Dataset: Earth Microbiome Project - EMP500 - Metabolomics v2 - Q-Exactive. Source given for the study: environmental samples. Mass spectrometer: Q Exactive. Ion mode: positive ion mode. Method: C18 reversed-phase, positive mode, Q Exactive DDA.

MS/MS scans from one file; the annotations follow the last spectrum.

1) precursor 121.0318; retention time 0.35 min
- 61.011 (33) C2H5S+ (C2H4O2 lost)
- 61.952 (1)
- 62.019 (31)
- 63.027 (5) C2H7S+ (C2H2O2 lost)
- 75.027 (4) C3H7S+ (CH2O2 lost)
- 93.070 (2)
- 103.021 (2) C4H7OS+ (H2O lost)
- 103.054 (2)
- 121.032 (100) precursor
2) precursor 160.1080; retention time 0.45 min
- 59.050 (11) C3H7O+
- 60.081 (6) C3H10N+
- 86.060 (4) C4H8NO+ (C2H6N2O lost)
- 86.097 (35) C5H12N+ (CH2N2O2 lost)
- 101.060 (100) C5H9O2+ (CH5N3 lost)
- 113.964 (5)
- 118.086 (8) C5H12NO2+ (CH2N2 lost)
- 160.108 (35) precursor
3) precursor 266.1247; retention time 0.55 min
- 117.055 (12) C5H9O3+
- 136.061 (6) C5H6N5+
- 150.077 (100) C6H8N5+
- 152.057 (15) C5H6N5O+
- 266.124 (6) precursor
4) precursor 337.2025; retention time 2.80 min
- 120.081 (1) C8H10N+
- 124.076 (2) C7H10NO+
- 134.096 (30) C9H12N+
- 230.129 (2) C13H16N3O+
- 319.192 (11) C20H23N4+ (H2O lost)
- 337.202 (100) precursor
5) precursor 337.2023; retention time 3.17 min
- 120.081 (2) C8H10N+
- 134.096 (28) C9H12N+
- 319.192 (12) C20H23N4+ (H2O lost)
- 337.202 (100) precursor
6) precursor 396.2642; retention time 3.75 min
- 59.908 (5)
- 81.070 (7) C6H9+
- 100.112 (7) C6H14N+
- 124.112 (13) C8H14N+
- 179.082 (9) C9H11N2O2+
- 185.990 (6)
- 193.097 (8) C10H13N2O2+
- 242.887 (8)
- 245.129 (14) C14H17N2O2+
- 247.145 (11) C14H19N2O2+
- 257.127 (8)
- 259.144 (100) C15H19N2O2+
- 269.129 (21) C16H17N2O2+
- 334.333 (6)
- 379.238 (15) C24H31N2O2+ (NH3 lost)
- 396.266 (87) precursor
7) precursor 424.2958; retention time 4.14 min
- 70.066 (10) C4H8N+
- 81.070 (3) C6H9+
- 84.081 (2) C5H10N+
- 93.070 (3) C7H9+
- 107.086 (4) C8H11+
- 138.128 (45) C9H16N+
- 193.097 (4) C10H13N2O2+
- 207.113 (6) C11H15N2O2+
- 217.098 (2) C12H13N2O2+
- 219.113 (4) C12H15N2O2+
- 257.129 (2) C15H17N2O2+
- 259.144 (6) C15H19N2O2+
- 261.159 (4) C15H21N2O2+
- 271.145 (5) C16H19N2O2+
- 273.160 (13) C16H21N2O2+
- 283.144 (8) C17H19N2O2+
- 367.237 (2) C23H31N2O2+ (C3H7N lost)
- 393.254 (6) C25H33N2O2+ (CH5N lost)
- 424.296 (100) precursor
8) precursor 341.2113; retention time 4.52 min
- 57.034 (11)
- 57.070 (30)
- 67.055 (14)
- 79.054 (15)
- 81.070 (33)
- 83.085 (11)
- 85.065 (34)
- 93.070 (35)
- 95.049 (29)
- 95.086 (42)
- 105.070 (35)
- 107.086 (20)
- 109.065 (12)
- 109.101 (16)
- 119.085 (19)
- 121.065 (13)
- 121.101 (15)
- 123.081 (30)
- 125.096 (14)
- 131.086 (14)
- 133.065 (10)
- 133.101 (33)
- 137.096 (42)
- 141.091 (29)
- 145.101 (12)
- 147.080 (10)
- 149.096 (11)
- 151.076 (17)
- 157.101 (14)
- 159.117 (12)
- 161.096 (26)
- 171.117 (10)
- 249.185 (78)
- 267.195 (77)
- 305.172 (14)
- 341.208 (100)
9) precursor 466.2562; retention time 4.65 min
- 58.066 (8) C3H8N+
- 67.055 (18) C5H7+
- 71.050 (7) C4H7O+
- 71.086 (16) C5H11+
- 81.070 (19) C6H9+
- 93.070 (6) C7H9+
- 95.086 (43) C7H11+
- 99.081 (16) C6H11O+
- 109.101 (24) C8H13+
- 111.081 (7) C7H11O+
- 121.101 (14)
- 123.117 (10) C9H15+
- 127.112 (11) C8H15O+
- 135.116 (10) C10H15+
- 141.091 (42) C8H13O2+
- 151.111 (6) C10H15O+
- 153.127 (11) C10H17O+
- 159.191 (5)
- 233.189 (8)
- 251.201 (40) C16H27O2+
- 255.185 (5)
- 325.237 (100) C19H33O4+
- 405.203 (10) C19H34O7P+ (C2H7NO lost)
10) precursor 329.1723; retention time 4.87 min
- 55.055 (5) C4H7+
- 57.034 (6) C3H5O+
- 57.070 (5) C4H9+
- 64.071 (4)
- 67.054 (4) C5H7+
- 79.054 (5) C6H7+
- 81.070 (13) C6H9+
- 91.054 (6) C7H7+
- 95.086 (7) C7H11+
- 105.070 (6) C8H9+
- 107.086 (7) C8H11+
- 109.065 (5) C7H9O+
- 121.101 (11)
- 124.092 (4)
- 128.073 (5)
- 137.097 (6)
- 157.101 (5) C12H13+
- 213.128 (6) C15H17O+
- 311.164 (9)
- 329.171 (100) precursor
11) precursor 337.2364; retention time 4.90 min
- 67.055 (26) C5H7+
- 69.070 (42) C5H9+
- 71.050 (16) C4H7O+
- 81.070 (38) C6H9+
- 93.070 (35) C7H9+
- 95.049 (21) C6H7O+
- 95.086 (57) C7H11+
- 97.065 (26) C6H9O+
- 105.070 (23) C8H9+
- 107.086 (33) C8H11+
- 109.101 (30) C8H13+
- 119.085 (35) C9H11+
- 121.101 (42)
- 131.086 (28) C10H11+
- 149.096 (21) C10H13O+
- 157.101 (21) C12H13+
- 160.990 (22)
- 245.188 (18)
- 337.236 (100) precursor
12) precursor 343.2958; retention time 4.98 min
- 55.055 (7) C4H7+
- 57.034 (5) C3H5O+
- 57.070 (7) C4H9+
- 67.055 (15) C5H7+
- 69.070 (10) C5H9+
- 79.054 (6) C6H7+
- 81.070 (18) C6H9+
- 83.086 (11) C6H11+
- 85.065 (5) C5H9O+
- 85.101 (6) C6H13+
- 91.054 (6) C7H7+
- 93.070 (15) C7H9+
- 95.086 (26) C7H11+
- 97.101 (6) C7H13+
- 99.080 (5) C6H11O+
- 105.070 (9) C8H9+
- 107.086 (14) C8H11+
- 109.101 (15) C8H13+
- 113.096 (6) C7H13O+
- 119.086 (11) C9H11+
- 121.101 (14)
- 123.080 (7) C8H11O+
- 123.117 (7) C9H15+
- 125.096 (6) C8H13O+
- 131.085 (8) C10H11+
- 133.101 (7) C10H13+
- 135.117 (10) C10H15+
- 145.101 (10) C11H13+
- 147.118 (5) C11H15+
- 149.133 (5) C11H17+
- 163.112 (6) C11H15O+
- 165.090 (5) C10H13O2+
- 173.132 (6) C13H17+
- 215.179 (5) C16H23+
- 240.232 (100) C15H30NO+
- 251.201 (10) C16H27O2+ (C3H12N2O lost)

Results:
1 (121.0318): C4H9O2S+; most likely C4H8O2S as [M+H]+. No structure assigned. Likely class: Carboxylic acids and derivatives.
2 (160.1080): C6H14N3O2+; most likely C6H13N3O2 as [M+H]+. No structure assigned. Likely class: Carboxylic acids and derivatives. Estimated probability 0.94.
Possible structures for C6H13N3O2 [M+H]+ (probability): Guanidinobutyric acid methyl ester, COC(=O)CCCNC(=N)N (47%); not listed (53%)
3 (266.1247): C11H16N5O3+; most likely C11H15N5O3 as [M+H]+. No structure assigned. Likely class: Purine nucleosides. Estimated probability 0.97.
4 (337.2025): C20H25N4O+; most likely C20H24N4O as [M+H]+. No structure assigned.
5 (337.2023): C20H25N4O+; most likely C20H24N4O as [M+H]+. No structure assigned. Estimated probability 0.89.
6 (396.2642): Tentative composition C24H34N3O2+.
7 (424.2958): Ion formula C26H38N3O2+; adduct and structure open. Estimated probability 0.99.
8 (341.2113): Unassigned.
9 (466.2562): Ion formula C21H41NO8P+; adduct and structure open. Likely class: Glycerophospholipids.
10 (329.1723): Ion formula C18H26NaO4+; adduct and structure open. This ion alone may not settle the call.
11 (337.2364): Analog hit: Grindelic acid | CC1=CCC2C(C)(C)CCCC2(C)C12CCC(C)(CC(=O)O)O2 | [M+H]+ | delta +15.9949 | +O. Formula C20H32O4, [M+H]+. The link is tentative.
12 (343.2958): Ion formula C19H39N2O3+; adduct and structure open. Estimated probability 1.00.
